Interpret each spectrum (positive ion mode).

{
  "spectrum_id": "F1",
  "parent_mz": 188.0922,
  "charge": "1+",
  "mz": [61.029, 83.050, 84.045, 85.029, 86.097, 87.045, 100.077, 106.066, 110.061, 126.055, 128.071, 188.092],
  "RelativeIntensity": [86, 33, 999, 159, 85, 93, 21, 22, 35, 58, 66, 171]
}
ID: Ion formula C8H14NO4+; adduct and structure open. Observed at 2.1 min.
Fragment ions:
188.092 = C8H14NO4+ precursor
128.071 = C6H10NO2+ (loss of C2H4O2)
126.055 = C6H8NO2+ (loss of C2H6O2)
87.045 = C4H7O2+
86.097 = C5H12N+
85.029 = C4H5O2+
84.045 = C4H6NO+
61.029 = C2H5O2+
Structure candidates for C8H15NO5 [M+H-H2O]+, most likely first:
2-(Acetylamino)-2,6-Dideoxy-Alpha-Galactopyranose, CC(=O)NC1C(O)OC(C)C(O)C1O (0.44)
N-(3,4,5-trihydroxy-6-methyloxan-2-yl)acetamide, CC(=O)NC1OC(C)C(O)C(O)C1O (0.05)
not listed (0.51)

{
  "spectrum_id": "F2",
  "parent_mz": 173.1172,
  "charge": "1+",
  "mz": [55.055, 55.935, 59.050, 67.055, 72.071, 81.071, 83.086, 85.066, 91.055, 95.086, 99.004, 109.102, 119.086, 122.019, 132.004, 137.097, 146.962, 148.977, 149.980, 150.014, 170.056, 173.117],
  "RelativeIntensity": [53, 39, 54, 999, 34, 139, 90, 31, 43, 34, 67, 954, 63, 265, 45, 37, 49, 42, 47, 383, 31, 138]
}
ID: Likely formula C9H16O3 ([M+H]+, ion C9H17O3+). Observed at 2.7 min.
Fragment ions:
173.117 = C9H17O3+ precursor
119.086 = C9H11+ (loss of 3 H2O)
109.102 = C8H13+ (loss of CH2O2 + H2O)
91.055 = C7H7+ (loss of C2H10O3)
83.086 = C6H11+ (loss of C3H6O3)
81.071 = C6H9+ (loss of C3H8O3)
67.055 = C5H7+
59.050 = C3H7O+
55.055 = C4H7+
Structure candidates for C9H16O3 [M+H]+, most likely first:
FA 9:1+1O, O=CCCCCCCCC(=O)O (0.11)
not listed (0.89)

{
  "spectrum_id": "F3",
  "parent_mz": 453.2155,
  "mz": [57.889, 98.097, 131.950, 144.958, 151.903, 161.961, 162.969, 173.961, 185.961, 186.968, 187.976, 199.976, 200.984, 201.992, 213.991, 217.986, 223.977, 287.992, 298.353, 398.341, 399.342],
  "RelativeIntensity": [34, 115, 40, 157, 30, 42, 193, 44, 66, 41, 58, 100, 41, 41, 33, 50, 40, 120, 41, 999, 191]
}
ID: Not annotated. Observed at 2.2 min.

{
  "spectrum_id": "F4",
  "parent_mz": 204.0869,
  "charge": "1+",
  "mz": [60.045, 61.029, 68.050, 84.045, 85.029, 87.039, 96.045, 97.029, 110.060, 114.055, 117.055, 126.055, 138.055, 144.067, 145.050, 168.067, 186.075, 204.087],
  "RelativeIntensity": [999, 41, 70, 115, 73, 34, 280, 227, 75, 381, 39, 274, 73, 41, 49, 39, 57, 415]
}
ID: Ion formula C8H14NO5+; adduct and structure open. Likely class: Organooxygen compounds. Observed at 3.1 min.
Fragment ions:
204.087 = C8H14NO5+ precursor
145.050 = C6H9O4+ (loss of C2H5NO)
144.067 = C6H10NO3+ (loss of C2H4O2)
138.055 = C7H8NO2+ (loss of CH6O3)
126.055 = C6H8NO2+ (loss of C2H6O3)
114.055 = C5H8NO2+ (loss of C3H6O3)
110.060 = C6H8NO+ (loss of C2H6O4)
97.029 = C5H5O2+
96.045 = C5H6NO+
85.029 = C4H5O2+
84.045 = C4H6NO+
68.050 = C4H6N+
61.029 = C2H5O2+
60.045 = C2H6NO+

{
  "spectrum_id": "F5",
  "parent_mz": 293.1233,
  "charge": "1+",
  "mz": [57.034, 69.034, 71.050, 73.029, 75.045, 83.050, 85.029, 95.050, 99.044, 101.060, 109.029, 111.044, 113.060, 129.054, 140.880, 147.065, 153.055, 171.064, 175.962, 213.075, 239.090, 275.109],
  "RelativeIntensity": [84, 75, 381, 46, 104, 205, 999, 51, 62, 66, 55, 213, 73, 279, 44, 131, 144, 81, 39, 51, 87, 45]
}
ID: Ion formula C12H21O8+; adduct and structure open. Observed at 2.3 min.
Fragment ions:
153.055 = C8H9O3+
147.065 = C6H11O4+
129.054 = C6H9O3+
113.060 = C6H9O2+
111.044 = C6H7O2+
109.029 = C6H5O2+
101.060 = C5H9O2+
99.044 = C5H7O2+
95.050 = C6H7O+
85.029 = C4H5O2+
83.050 = C5H7O+
75.045 = C3H7O2+
73.029 = C3H5O2+
71.050 = C4H7O+
69.034 = C4H5O+
57.034 = C3H5O+

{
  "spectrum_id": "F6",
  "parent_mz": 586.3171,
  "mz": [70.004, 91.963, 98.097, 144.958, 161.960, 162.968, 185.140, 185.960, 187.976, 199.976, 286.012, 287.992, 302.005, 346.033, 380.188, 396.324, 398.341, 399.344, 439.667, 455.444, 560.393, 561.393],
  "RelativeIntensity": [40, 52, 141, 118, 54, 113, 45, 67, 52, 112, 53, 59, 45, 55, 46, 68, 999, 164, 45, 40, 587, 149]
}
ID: Unassigned. Observed at 2.2 min.

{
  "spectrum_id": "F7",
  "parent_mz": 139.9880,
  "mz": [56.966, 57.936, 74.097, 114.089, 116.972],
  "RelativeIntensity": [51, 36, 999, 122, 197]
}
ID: No annotation. Observed at 2.8 min.

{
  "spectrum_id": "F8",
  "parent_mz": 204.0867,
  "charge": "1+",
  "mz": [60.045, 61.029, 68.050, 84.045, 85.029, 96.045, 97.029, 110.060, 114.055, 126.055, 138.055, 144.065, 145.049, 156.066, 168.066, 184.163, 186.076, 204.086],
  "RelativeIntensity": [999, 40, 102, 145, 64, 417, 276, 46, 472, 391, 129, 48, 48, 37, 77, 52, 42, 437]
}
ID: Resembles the [M+H-H2O]+ spectrum of Glucosamine (NC1C(O)OC(CO)C(O)C1O, m/z 162.0761); the precursor differs by +C2H2O. (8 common, 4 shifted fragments) Ion formula C8H14NO5+. The link is tentative. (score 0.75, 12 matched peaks). Observed at 4.0 min.
Fragment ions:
204.086 = C8H14NO5+ precursor
186.076 = C8H12NO4+ (loss of H2O)
168.066 = C8H10NO3+ (loss of 2 H2O)
156.066 = C7H10NO3+ (loss of CH4O2)
145.049 = C6H9O4+ (loss of C2H5NO)
144.065 = C6H10NO3+ (loss of C2H4O2)
138.055 = C7H8NO2+ (loss of CH6O3)
126.055 = C6H8NO2+ (loss of C2H6O3)
114.055 = C5H8NO2+ (loss of C3H6O3)
110.060 = C6H8NO+ (loss of C2H6O4)
97.029 = C5H5O2+
96.045 = C5H6NO+
85.029 = C4H5O2+
84.045 = C4H6NO+
68.050 = C4H6N+
61.029 = C2H5O2+
60.045 = C2H6NO+

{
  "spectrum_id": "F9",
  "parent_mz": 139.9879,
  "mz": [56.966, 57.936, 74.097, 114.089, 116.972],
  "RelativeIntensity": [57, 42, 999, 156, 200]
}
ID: No annotation. Observed at 2.5 min.

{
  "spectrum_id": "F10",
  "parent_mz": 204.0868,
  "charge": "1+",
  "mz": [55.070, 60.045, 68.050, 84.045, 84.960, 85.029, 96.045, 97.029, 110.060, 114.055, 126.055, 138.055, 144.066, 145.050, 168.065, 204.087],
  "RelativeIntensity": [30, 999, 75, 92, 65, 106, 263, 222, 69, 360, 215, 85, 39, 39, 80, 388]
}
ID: Ion formula C8H14NO5+; adduct and structure open. Observed at 2.7 min.
Fragment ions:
204.087 = C8H14NO5+ precursor
168.065 = C8H10NO3+ (loss of 2 H2O)
138.055 = C7H8NO2+ (loss of CH6O3)
126.055 = C6H8NO2+ (loss of C2H6O3)
114.055 = C5H8NO2+ (loss of C3H6O3)
110.060 = C6H8NO+ (loss of C2H6O4)
97.029 = C5H5O2+
96.045 = C5H6NO+
85.029 = C4H5O2+
84.045 = C4H6NO+
68.050 = C4H6N+
60.045 = C2H6NO+

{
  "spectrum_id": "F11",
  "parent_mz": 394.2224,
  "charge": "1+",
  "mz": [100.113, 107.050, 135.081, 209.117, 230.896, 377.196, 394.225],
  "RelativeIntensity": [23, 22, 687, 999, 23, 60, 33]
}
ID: C21H28O6, seen as [M+NH4]+; assigned to Bisphenol A bis(2,3-dihydroxypropyl) ether, CC(C)(c1ccc(OCC(O)CO)cc1)c1ccc(OCC(O)CO)cc1. Likely class: Benzene and substituted derivatives. Observed at 2.6 min.
Fragment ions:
394.225 = C21H32NO6+ precursor
377.196 = C21H29O6+ (loss of NH3)
209.117 = C12H17O3+ (*C(C)(C)c1ccc(OCC(O)CO)cc1)
135.081 = C9H11O+
Structure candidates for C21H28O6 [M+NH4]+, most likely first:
Bisphenol A bis(2,3-dihydroxypropyl) ether, CC(C)(c1ccc(OCC(O)CO)cc1)c1ccc(OCC(O)CO)cc1 (0.93)
not listed (0.07)

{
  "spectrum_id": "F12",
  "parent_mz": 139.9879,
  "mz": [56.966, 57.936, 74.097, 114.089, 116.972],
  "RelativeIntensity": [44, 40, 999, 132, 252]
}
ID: Not annotated. Observed at 2.9 min.

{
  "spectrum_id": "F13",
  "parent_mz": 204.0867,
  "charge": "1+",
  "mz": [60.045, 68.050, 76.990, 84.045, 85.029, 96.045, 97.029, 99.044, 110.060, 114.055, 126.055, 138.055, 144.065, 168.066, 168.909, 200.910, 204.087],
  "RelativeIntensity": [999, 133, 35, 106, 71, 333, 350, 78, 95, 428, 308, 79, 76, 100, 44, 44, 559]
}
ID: Ion formula C8H14NO5+; adduct and structure open. Likely class: Organooxygen compounds. Observed at 3.5 min.
Fragment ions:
204.087 = C8H14NO5+ precursor
168.066 = C8H10NO3+ (loss of 2 H2O)
144.065 = C6H10NO3+ (loss of C2H4O2)
138.055 = C7H8NO2+ (loss of CH6O3)
126.055 = C6H8NO2+ (loss of C2H6O3)
114.055 = C5H8NO2+ (loss of C3H6O3)
110.060 = C6H8NO+ (loss of C2H6O4)
99.044 = C5H7O2+
97.029 = C5H5O2+
96.045 = C5H6NO+
85.029 = C4H5O2+
84.045 = C4H6NO+
68.050 = C4H6N+
60.045 = C2H6NO+

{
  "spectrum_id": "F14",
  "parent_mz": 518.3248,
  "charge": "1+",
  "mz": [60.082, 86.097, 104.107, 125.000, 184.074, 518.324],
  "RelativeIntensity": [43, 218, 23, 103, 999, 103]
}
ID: [M+H]+ of LPC 18:3, C26H48NO7P (rule-based lipid annotation). Observed at 4.0 min.
Fragment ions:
518.324 = C26H49NO7P+ precursor
184.074 = C5H15NO4P+
125.000 = C2H6O4P+
86.097 = C5H12N+
60.082 = C3H10N+

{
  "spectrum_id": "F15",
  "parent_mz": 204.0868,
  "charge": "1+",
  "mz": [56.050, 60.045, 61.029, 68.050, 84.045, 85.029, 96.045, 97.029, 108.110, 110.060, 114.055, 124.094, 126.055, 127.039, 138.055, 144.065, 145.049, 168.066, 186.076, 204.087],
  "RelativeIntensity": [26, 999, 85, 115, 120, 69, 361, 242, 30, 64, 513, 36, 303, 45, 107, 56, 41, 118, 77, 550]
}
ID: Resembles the [M+H-H2O]+ spectrum of Glucosamine (NC1C(O)OC(CO)C(O)C1O, m/z 162.0761); the precursor differs by +C2H2O. 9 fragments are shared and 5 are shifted. That gives C8H14NO5+. The formula is firmer than the structure. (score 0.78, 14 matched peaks). Observed at 4.1 min.
Fragment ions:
204.087 = C8H14NO5+ precursor
186.076 = C8H12NO4+ (loss of H2O)
168.066 = C8H10NO3+ (loss of 2 H2O)
144.065 = C6H10NO3+ (loss of C2H4O2)
138.055 = C7H8NO2+ (loss of CH6O3)
127.039 = C6H7O3+ (loss of C2H7NO2)
126.055 = C6H8NO2+ (loss of C2H6O3)
114.055 = C5H8NO2+ (loss of C3H6O3)
110.060 = C6H8NO+ (loss of C2H6O4)
97.029 = C5H5O2+
96.045 = C5H6NO+
85.029 = C4H5O2+
84.045 = C4H6NO+
68.050 = C4H6N+
61.029 = C2H5O2+
60.045 = C2H6NO+
56.050 = C3H6N+

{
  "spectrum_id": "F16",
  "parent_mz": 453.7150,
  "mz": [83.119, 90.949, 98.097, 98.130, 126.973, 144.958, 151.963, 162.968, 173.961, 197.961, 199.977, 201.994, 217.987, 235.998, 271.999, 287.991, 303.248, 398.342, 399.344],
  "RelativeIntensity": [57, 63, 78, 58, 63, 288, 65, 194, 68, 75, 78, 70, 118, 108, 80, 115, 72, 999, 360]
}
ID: Unknown. Observed at 2.2 min.

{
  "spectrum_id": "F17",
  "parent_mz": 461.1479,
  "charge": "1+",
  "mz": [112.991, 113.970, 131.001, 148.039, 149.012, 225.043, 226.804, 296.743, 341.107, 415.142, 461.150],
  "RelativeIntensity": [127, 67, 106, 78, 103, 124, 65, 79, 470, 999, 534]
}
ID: Unassigned. Observed at 2.5 min.

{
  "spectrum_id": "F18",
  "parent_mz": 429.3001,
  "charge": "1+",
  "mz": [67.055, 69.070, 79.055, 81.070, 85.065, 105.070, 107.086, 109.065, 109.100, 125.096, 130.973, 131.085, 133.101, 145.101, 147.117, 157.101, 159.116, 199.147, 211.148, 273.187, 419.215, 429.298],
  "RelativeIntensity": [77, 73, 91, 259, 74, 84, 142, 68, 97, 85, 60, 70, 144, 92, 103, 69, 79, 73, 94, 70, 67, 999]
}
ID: Ion formula C27H41O4+; adduct and structure open. Observed at 2.0 min.
Fragment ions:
429.298 = C27H41O4+ precursor
211.148 = C16H19+
157.101 = C12H13+
147.117 = C11H15+
145.101 = C11H13+
133.101 = C10H13+
131.085 = C10H11+
125.096 = C8H13O+
109.100 = C8H13+
109.065 = C7H9O+
107.086 = C8H11+
105.070 = C8H9+
85.065 = C5H9O+
81.070 = C6H9+
79.055 = C6H7+
69.070 = C5H9+
67.055 = C5H7+
Structure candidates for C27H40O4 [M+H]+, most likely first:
17(20)-Dehydrocryptogenin, CC(C(=O)CCC(C)CO)=C1C(=O)CC2C3CC=C4CC(O)CCC4(C)C3CCC12C (0.07)
1,25-Dihydroxy-24-oxo-16-ene-vitamin D3, C=C1C(=CC=C2CCCC3(C)C(C(C)CCC(=O)C(C)(C)O)=CCC23)CC(O)CC1O (0.04)
COC(=O)C=CC(C)C1=CCC2C3CCC4CC(OC(C)=O)CCC4(C)C3CCC12C (0.04)
not listed (0.85)

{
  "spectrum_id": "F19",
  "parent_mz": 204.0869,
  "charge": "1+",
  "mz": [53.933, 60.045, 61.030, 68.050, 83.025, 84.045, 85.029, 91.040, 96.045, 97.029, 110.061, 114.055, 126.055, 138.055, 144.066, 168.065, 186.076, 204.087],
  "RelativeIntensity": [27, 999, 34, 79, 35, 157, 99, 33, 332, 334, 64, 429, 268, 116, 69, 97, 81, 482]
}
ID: Ion formula C8H14NO5+; adduct and structure open. Likely class: Organooxygen compounds. Observed at 3.8 min.
Fragment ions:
204.087 = C8H14NO5+ precursor
186.076 = C8H12NO4+ (loss of H2O)
168.065 = C8H10NO3+ (loss of 2 H2O)
144.066 = C6H10NO3+ (loss of C2H4O2)
138.055 = C7H8NO2+ (loss of CH6O3)
126.055 = C6H8NO2+ (loss of C2H6O3)
114.055 = C5H8NO2+ (loss of C3H6O3)
110.061 = C6H8NO+ (loss of C2H6O4)
97.029 = C5H5O2+
96.045 = C5H6NO+
85.029 = C4H5O2+
84.045 = C4H6NO+
68.050 = C4H6N+
60.045 = C2H6NO+

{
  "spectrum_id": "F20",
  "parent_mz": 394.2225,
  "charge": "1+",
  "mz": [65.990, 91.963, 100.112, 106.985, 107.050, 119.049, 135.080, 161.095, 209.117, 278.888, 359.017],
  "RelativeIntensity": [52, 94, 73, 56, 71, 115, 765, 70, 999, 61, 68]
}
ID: C21H28O6, seen as [M+NH4]+; assigned to Bisphenol A bis(2,3-dihydroxypropyl) ether, CC(C)(c1ccc(OCC(O)CO)cc1)c1ccc(OCC(O)CO)cc1. Likely class: Benzene and substituted derivatives. Observed at 2.7 min.
Fragment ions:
209.117 = C12H17O3+ (*C(C)(C)c1ccc(OCC(O)CO)cc1)
135.080 = C9H11O+
119.049 = C8H7O+
107.050 = C7H7O+
Structure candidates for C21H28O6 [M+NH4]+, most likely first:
Bisphenol A bis(2,3-dihydroxypropyl) ether, CC(C)(c1ccc(OCC(O)CO)cc1)c1ccc(OCC(O)CO)cc1 (0.90)
not listed (0.10)

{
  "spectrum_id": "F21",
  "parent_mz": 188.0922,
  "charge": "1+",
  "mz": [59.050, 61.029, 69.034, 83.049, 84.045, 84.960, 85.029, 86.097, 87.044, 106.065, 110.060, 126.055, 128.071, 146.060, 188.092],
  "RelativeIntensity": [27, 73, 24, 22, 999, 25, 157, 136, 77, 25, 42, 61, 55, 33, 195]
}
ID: Ion formula C8H14NO4+; adduct and structure open. Observed at 2.4 min.
Fragment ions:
188.092 = C8H14NO4+ precursor
128.071 = C6H10NO2+ (loss of C2H4O2)
126.055 = C6H8NO2+ (loss of C2H6O2)
110.060 = C6H8NO+ (loss of C2H6O3)
87.044 = C4H7O2+
86.097 = C5H12N+
85.029 = C4H5O2+
84.045 = C4H6NO+
61.029 = C2H5O2+
Structure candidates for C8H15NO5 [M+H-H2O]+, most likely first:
2-(Acetylamino)-2,6-Dideoxy-Alpha-Galactopyranose, CC(=O)NC1C(O)OC(C)C(O)C1O (0.44)
N-(3,4,5-trihydroxy-6-methyloxan-2-yl)acetamide, CC(=O)NC1OC(C)C(O)C(O)C1O (0.05)
not listed (0.51)

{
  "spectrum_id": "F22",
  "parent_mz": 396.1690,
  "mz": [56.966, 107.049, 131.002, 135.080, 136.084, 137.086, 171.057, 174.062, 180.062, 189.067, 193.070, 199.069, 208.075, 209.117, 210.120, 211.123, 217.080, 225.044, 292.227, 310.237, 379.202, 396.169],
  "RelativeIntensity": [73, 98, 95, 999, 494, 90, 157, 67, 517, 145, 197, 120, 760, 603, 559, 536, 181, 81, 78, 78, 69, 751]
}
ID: No annotation. Observed at 2.4 min.

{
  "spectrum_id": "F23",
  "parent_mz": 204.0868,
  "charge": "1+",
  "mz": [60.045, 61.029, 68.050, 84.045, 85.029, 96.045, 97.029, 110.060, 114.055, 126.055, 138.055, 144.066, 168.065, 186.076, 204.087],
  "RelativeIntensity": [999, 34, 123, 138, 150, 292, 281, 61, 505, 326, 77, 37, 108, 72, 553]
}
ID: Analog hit: Glucosamine | NC1C(O)OC(CO)C(O)C1O | [M+H-H2O]+ | delta +42.0106 | +C2H2O. (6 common, 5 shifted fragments) That gives C8H14NO5+. The link is tentative. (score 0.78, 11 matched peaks). Observed at 3.4 min.
Fragment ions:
204.087 = C8H14NO5+ precursor
186.076 = C8H12NO4+ (loss of H2O)
168.065 = C8H10NO3+ (loss of 2 H2O)
144.066 = C6H10NO3+ (loss of C2H4O2)
138.055 = C7H8NO2+ (loss of CH6O3)
126.055 = C6H8NO2+ (loss of C2H6O3)
114.055 = C5H8NO2+ (loss of C3H6O3)
110.060 = C6H8NO+ (loss of C2H6O4)
97.029 = C5H5O2+
96.045 = C5H6NO+
85.029 = C4H5O2+
84.045 = C4H6NO+
68.050 = C4H6N+
61.029 = C2H5O2+
60.045 = C2H6NO+

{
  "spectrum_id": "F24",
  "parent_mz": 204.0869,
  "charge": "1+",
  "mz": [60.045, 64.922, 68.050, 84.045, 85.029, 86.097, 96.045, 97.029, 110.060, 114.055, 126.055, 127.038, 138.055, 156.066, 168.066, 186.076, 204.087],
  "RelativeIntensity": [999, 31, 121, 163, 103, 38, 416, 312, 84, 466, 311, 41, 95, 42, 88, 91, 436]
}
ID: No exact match. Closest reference: Glucosamine, NC1C(O)OC(CO)C(O)C1O ([M+H-H2O]+ 162.0761), shifted by +42.0106 (+C2H2O). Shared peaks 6, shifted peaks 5. Ion formula C8H14NO5+. The formula is firmer than the structure. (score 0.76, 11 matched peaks). Observed at 3.7 min.
Fragment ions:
204.087 = C8H14NO5+ precursor
186.076 = C8H12NO4+ (loss of H2O)
168.066 = C8H10NO3+ (loss of 2 H2O)
156.066 = C7H10NO3+ (loss of CH4O2)
138.055 = C7H8NO2+ (loss of CH6O3)
127.038 = C6H7O3+ (loss of C2H7NO2)
126.055 = C6H8NO2+ (loss of C2H6O3)
114.055 = C5H8NO2+ (loss of C3H6O3)
110.060 = C6H8NO+ (loss of C2H6O4)
97.029 = C5H5O2+
96.045 = C5H6NO+
85.029 = C4H5O2+
84.045 = C4H6NO+
68.050 = C4H6N+
60.045 = C2H6NO+

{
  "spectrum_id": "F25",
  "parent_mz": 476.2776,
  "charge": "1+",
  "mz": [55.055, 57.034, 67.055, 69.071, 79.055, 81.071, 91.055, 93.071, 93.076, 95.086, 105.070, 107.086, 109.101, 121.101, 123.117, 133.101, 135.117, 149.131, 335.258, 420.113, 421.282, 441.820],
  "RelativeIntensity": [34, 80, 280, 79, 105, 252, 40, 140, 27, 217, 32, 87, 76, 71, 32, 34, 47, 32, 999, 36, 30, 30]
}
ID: LPE 18:3, C23H42NO7P, [M+H]+; lysophosphatidylethanolamine by its class-specific fragments. The chain is known only by its carbons and double bonds. Observed at 4.0 min.
Fragment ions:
335.258 = C21H35O3+
135.117 = C10H15+
121.101 = C9H13+
109.101 = C8H13+
107.086 = C8H11+
95.086 = C7H11+
93.071 = C7H9+
81.071 = C6H9+
79.055 = C6H7+
69.071 = C5H9+
67.055 = C5H7+
57.034 = C3H5O+

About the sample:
Species: Solanum tuberosum
Instrument: Orbitrap
Run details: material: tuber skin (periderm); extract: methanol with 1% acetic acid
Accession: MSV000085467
